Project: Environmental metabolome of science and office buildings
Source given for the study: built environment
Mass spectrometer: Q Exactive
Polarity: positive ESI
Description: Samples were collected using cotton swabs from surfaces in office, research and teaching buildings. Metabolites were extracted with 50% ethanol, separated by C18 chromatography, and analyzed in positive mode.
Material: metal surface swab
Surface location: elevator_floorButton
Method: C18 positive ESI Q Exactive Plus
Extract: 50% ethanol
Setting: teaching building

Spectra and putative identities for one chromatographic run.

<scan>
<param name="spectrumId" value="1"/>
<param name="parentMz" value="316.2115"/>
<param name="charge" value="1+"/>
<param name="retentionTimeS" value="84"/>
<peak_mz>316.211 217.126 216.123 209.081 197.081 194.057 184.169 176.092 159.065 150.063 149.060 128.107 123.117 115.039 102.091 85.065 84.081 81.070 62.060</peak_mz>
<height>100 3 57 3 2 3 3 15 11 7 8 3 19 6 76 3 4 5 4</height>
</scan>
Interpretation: Ion C16H30NO5+, likely [M+H]+ of C16H29NO5; structure open.
Annotated peaks: 62.060 C2H8NO+; 81.070 C6H9+; 84.081 C5H10N+; 85.065 C5H9O+; 102.091 C5H12NO+; 115.039 C5H7O3+; 123.117 C9H15+; 128.107 C7H14NO+; 149.060 C9H9O2+; 159.065 C7H11O4+; 176.092 C7H14NO4+; 216.123 C10H18NO4+; 316.211 C16H30NO5+ (precursor)
Possible structures for C16H29NO5 [M+H]+ (probability): COC(=O)CCC(=O)OCCN1C(C)(C)CC(O)CC1(C)C: 49%; C=C(CC(=O)OC)OOCCN1C(C)(C)CC(O)CC1(C)C: 6%; COC(=O)CCC(=O)OCCN1C(C)(C)CCC(O)C1(C)C: 3%; other: 42%

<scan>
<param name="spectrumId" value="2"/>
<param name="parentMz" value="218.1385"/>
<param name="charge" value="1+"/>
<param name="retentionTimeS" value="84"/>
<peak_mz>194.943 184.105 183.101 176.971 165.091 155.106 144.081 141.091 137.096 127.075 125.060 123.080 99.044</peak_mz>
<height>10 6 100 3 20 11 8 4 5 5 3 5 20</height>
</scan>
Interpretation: Ion formula C10H20NO4+; adduct and structure open.
Annotated peaks: 99.044 C5H7O2+; 123.080 C8H11O+; 127.075 C7H11O2+; 137.096 C9H13O+; 141.091 C8H13O2+; 155.106 C9H15O2+; 165.091 C10H13O2+; 183.101 C10H15O3+

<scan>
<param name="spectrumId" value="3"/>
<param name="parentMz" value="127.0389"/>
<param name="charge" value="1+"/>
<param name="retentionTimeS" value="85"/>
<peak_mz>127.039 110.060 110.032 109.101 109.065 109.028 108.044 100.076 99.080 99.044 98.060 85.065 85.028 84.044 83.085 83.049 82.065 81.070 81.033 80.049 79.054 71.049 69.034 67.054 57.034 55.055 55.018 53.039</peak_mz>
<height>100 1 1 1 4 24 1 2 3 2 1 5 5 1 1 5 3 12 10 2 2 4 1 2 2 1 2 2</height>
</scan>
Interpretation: Ion formula C6H7O3+; adduct and structure open.
Annotated peaks: 53.039 C4H5+; 55.018 C3H3O+; 55.055 C4H7+; 57.034 C3H5O+; 69.034 C4H5O+; 71.049 C4H7O+; 81.033 C5H5O+; 83.049 C5H7O+; 85.028 C4H5O2+; 99.044 C5H7O2+; 109.028 C6H5O2+; 127.039 C6H7O3+ (precursor)

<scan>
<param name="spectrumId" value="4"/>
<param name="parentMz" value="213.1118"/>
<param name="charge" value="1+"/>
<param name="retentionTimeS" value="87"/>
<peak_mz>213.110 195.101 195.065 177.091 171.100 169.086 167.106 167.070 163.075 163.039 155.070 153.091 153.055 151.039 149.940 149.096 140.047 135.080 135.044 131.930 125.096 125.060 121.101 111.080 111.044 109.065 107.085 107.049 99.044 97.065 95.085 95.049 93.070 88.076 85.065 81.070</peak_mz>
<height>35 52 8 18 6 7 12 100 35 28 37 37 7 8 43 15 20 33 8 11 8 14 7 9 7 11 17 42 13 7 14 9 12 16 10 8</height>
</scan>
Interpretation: Ion C11H17O4+, likely [M+H]+ of C11H16O4; structure open.
Annotated peaks: 81.070 C6H9+; 85.065 C5H9O+; 93.070 C7H9+; 95.049 C6H7O+; 95.085 C7H11+; 97.065 C6H9O+; 99.044 C5H7O2+; 107.049 C7H7O+; 107.085 C8H11+; 109.065 C7H9O+; 111.044 C6H7O2+; 111.080 C7H11O+; 121.101 C9H13+; 125.060 C7H9O2+; 135.044 C8H7O2+; 135.080 C9H11O+; 140.047 C7H8O3+•; 149.096 C10H13O+; 151.039 C8H7O3+; 153.055 C8H9O3+; 153.091 C9H13O2+; 155.070 C8H11O3+; 163.075 C10H11O2+; 167.070 C9H11O3+; 167.106 C10H15O2+; 169.086 C9H13O3+; 177.091 C11H13O2+; 195.101 C11H15O3+; 213.110 C11H17O4+ (precursor)

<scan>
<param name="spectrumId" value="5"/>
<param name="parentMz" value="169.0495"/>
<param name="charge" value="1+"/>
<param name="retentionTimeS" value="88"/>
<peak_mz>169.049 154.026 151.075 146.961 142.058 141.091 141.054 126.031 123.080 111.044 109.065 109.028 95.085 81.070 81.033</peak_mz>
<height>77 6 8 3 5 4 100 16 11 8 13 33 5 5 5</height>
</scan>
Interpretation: Ion formula C8H9O4+; adduct and structure open.
Annotated peaks: 81.033 C5H5O+; 81.070 C6H9+; 109.028 C6H5O2+; 111.044 C6H7O2+; 126.031 C6H6O3+•; 141.054 C7H9O3+; 169.049 C8H9O4+ (precursor)

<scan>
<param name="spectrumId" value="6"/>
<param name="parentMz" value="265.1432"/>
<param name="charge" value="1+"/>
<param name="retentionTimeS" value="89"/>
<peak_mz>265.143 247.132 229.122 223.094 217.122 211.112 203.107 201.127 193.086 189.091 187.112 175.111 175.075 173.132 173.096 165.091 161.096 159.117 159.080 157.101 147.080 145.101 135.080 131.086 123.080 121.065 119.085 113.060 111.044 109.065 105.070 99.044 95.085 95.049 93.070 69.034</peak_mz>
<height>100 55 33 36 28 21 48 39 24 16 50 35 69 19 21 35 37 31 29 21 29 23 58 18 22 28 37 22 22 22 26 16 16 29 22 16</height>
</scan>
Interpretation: Ion formula C15H21O4+; adduct and structure open.
Annotated peaks: 69.034 C4H5O+; 93.070 C7H9+; 95.049 C6H7O+; 95.085 C7H11+; 99.044 C5H7O2+; 105.070 C8H9+; 109.065 C7H9O+; 111.044 C6H7O2+; 113.060 C6H9O2+; 119.085 C9H11+; 121.065 C8H9O+; 123.080 C8H11O+; 131.086 C10H11+; 135.080 C9H11O+; 145.101 C11H13+; 147.080 C10H11O+; 157.101 C12H13+; 159.080 C11H11O+; 159.117 C12H15+; 161.096 C11H13O+; 165.091 C10H13O2+; 173.096 C12H13O+; 173.132 C13H17+; 175.075 C11H11O2+; 175.111 C12H15O+; 187.112 C13H15O+; 189.091 C12H13O2+; 193.086 C11H13O3+; 201.127 C14H17O+; 203.107 C13H15O2+; 211.112 C15H15O+; 217.122 C14H17O2+; 229.122 C15H17O2+; 247.132 C15H19O3+; 265.143 C15H21O4+ (precursor)

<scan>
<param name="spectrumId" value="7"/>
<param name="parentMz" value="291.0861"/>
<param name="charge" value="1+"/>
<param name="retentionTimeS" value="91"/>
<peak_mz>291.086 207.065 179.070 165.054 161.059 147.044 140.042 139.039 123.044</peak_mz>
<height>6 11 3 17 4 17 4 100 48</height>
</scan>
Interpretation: Neutral formula C15H14O6 ([M+H]+); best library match epicatechin, SMILES Oc1cc(O)c2c(c1)OC(c1ccc(O)c(O)c1)C(O)C2. Alternative with the same formula: 3`,4,4`,5,7-Pentahydroxyflavan (Oc1cc(O)c2c(c1)OC(c1ccc(O)c(O)c1)CC2O). Belongs to Flavonoids.
Annotated peaks: 123.044 C7H7O2+; 139.039 C7H7O3+; 147.044 C9H7O2+; 161.059 C10H9O2+; 165.054 C9H9O3+; 179.070 C10H11O3+; 207.065 C11H11O4+; 291.086 C15H15O6+ (precursor)

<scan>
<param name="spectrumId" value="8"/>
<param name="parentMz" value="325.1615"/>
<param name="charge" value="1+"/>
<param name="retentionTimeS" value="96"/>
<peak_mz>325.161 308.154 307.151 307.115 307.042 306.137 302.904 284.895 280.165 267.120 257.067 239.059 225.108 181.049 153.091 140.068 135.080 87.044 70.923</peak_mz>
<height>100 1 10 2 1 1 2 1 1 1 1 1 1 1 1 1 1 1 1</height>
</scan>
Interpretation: Ion C15H26NaO6+, likely [M+Na]+ of C15H26O6; structure open.
Annotated peaks: 87.044 C4H7O2+; 135.080 C9H11O+; 153.091 C9H13O2+; 267.120 C12H20NaO5+; 307.151 C15H24NaO5+; 325.161 C15H26NaO6+ (precursor)

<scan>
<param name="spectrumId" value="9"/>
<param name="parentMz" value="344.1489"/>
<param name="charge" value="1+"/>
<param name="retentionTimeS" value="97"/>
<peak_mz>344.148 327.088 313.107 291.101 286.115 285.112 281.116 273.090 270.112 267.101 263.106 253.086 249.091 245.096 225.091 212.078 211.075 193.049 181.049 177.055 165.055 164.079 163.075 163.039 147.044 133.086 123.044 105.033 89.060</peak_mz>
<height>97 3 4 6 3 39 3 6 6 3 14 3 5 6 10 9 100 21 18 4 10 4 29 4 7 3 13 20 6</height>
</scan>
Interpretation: Ion formula probably C19H22NO5+.
Annotated peaks: 105.033 C7H5O+; 123.044 C7H7O2+; 147.044 C9H7O2+; 163.075 C10H11O2+; 165.055 C9H9O3+; 181.049 C9H9O4+; 193.049 C10H9O4+; 211.075 C14H11O2+; 225.091 C15H13O2+; 245.096 C18H13O+; 249.091 C17H13O2+; 263.106 C18H15O2+; 270.112 C16H16NO3+; 273.090 C19H13O2+; 285.112 C17H17O4+; 291.101 C19H15O3+; 313.107 C18H17O5+; 344.148 C19H22NO5+ (precursor)

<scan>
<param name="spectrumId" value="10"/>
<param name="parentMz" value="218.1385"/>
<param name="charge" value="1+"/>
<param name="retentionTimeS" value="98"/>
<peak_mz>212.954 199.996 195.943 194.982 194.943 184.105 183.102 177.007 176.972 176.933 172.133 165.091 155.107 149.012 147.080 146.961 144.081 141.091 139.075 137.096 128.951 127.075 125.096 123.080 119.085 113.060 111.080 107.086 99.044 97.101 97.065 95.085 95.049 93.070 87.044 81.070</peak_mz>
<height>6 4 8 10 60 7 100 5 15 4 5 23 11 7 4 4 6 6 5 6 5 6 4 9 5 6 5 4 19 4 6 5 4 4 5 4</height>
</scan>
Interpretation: Ion C10H20NO4+, likely [M+NH4]+ of C10H16O4; structure open.
Annotated peaks: 87.044 C4H7O2+; 95.085 C7H11+; 97.065 C6H9O+; 97.101 C7H13+; 99.044 C5H7O2+; 111.080 C7H11O+; 113.060 C6H9O2+; 119.085 C9H11+; 123.080 C8H11O+; 127.075 C7H11O2+; 137.096 C9H13O+; 139.075 C8H11O2+; 141.091 C8H13O2+; 147.080 C10H11O+; 155.107 C9H15O2+; 165.091 C10H13O2+; 172.133 C9H18NO2+; 183.102 C10H15O3+

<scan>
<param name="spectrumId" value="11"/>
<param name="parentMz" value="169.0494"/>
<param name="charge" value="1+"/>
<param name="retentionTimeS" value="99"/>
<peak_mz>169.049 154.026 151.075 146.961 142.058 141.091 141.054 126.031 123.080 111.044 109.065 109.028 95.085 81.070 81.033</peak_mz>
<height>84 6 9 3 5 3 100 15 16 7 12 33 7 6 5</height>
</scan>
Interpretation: Ion formula C8H9O4+; adduct and structure open.
Annotated peaks: 81.033 C5H5O+; 81.070 C6H9+; 109.028 C6H5O2+; 111.044 C6H7O2+; 126.031 C6H6O3+•; 141.054 C7H9O3+; 169.049 C8H9O4+ (precursor)

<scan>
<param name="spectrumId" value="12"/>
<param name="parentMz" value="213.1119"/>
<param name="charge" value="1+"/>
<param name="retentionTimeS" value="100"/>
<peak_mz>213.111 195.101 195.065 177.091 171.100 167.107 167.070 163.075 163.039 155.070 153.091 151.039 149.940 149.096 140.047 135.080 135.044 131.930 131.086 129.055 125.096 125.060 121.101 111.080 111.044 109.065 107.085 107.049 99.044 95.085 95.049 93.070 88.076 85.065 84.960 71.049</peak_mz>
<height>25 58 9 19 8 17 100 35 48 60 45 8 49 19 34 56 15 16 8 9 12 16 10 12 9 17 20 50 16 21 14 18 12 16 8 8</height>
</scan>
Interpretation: Ion formula C11H17O4+; adduct and structure open.
Annotated peaks: 71.049 C4H7O+; 85.065 C5H9O+; 93.070 C7H9+; 95.049 C6H7O+; 95.085 C7H11+; 99.044 C5H7O2+; 107.049 C7H7O+; 107.085 C8H11+; 109.065 C7H9O+; 111.044 C6H7O2+; 111.080 C7H11O+; 121.101 C9H13+; 125.060 C7H9O2+; 129.055 C6H9O3+; 131.086 C10H11+; 135.044 C8H7O2+; 135.080 C9H11O+; 140.047 C7H8O3+•; 149.096 C10H13O+; 151.039 C8H7O3+; 153.091 C9H13O2+; 155.070 C8H11O3+; 163.075 C10H11O2+; 167.070 C9H11O3+; 167.107 C10H15O2+; 177.091 C11H13O2+; 195.101 C11H15O3+; 213.111 C11H17O4+ (precursor)
